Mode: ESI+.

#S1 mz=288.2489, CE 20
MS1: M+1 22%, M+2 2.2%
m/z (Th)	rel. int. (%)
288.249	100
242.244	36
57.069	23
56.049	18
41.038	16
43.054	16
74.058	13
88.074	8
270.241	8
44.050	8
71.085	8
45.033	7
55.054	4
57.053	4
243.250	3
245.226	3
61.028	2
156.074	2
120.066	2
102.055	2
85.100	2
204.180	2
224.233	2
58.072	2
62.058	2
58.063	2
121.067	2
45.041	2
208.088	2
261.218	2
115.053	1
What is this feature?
C16H34NO3+; most likely C16H33NO3 as [M+H]+. No structure assigned. Estimated probability 0.95. Retention time: 11.4 min.
Peak assignments: m/z 288.249 precursor | m/z 270.241 C16H32NO2+ | m/z 242.244 C15H32NO+ | m/z 120.066 C4H10NO3+ | m/z 102.055 C4H8NO2+ | m/z 88.074 C4H10NO+ | m/z 85.100 C6H13+ | m/z 74.058 C3H8NO+ | m/z 71.085 C5H11+ | m/z 62.058 C2H8NO+ | m/z 61.028 C2H5O2+ | m/z 58.063 C3H8N+ | m/z 57.069 C4H9+ | m/z 56.049 C3H6N+ | m/z 55.054 C4H7+ | m/z 45.033 C2H5O+ | m/z 44.050 C2H6N+ | m/z 43.054 C3H7+ | m/z 41.038 C3H5+
Chance of each structure for C16H33NO3 [M+H]+: 2-[dodecyl(2-hydroxyethyl)amino]acetic acid, CCCCCCCCCCCCN(CCO)CC(=O)O, p=0.50 | something else, p=0.50

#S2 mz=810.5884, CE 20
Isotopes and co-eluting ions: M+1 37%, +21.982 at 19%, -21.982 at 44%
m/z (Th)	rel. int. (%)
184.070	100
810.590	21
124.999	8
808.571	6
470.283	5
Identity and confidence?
C46H85NO8P+; most likely C46H84NO8P as [M+H]+. No structure assigned. Likely class: Glycerophospholipids. Estimated probability 1.00. Retention time: 11.4 min.
Peak assignments: m/z 810.590 precursor | m/z 470.283 C21H45NO8P+ | m/z 184.070 C5H15NO4P+ | m/z 124.999 C2H6O4P+

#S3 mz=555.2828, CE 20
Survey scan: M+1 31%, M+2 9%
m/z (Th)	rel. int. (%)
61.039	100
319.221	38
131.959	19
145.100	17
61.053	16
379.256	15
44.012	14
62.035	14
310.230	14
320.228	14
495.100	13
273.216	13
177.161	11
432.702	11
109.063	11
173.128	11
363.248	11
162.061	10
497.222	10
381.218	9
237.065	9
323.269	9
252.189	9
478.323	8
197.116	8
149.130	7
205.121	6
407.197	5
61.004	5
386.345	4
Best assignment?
Unassigned. Retention time: 11.4 min.

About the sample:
Source: Homo sapiens
MS platform: Bruker TIMS tof MS
Study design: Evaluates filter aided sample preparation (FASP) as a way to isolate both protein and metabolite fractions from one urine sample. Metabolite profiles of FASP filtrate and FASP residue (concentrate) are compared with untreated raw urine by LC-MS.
Sample metadata: material: urine; extract: untreated raw urine; chromatography: Reversed phase; Bruker Intensity Solo 1.8 C18-2 (2.1 × 100 mm 1.8 μm 90 Å); factor: Metabolite peak Area; sample source: Urine
Data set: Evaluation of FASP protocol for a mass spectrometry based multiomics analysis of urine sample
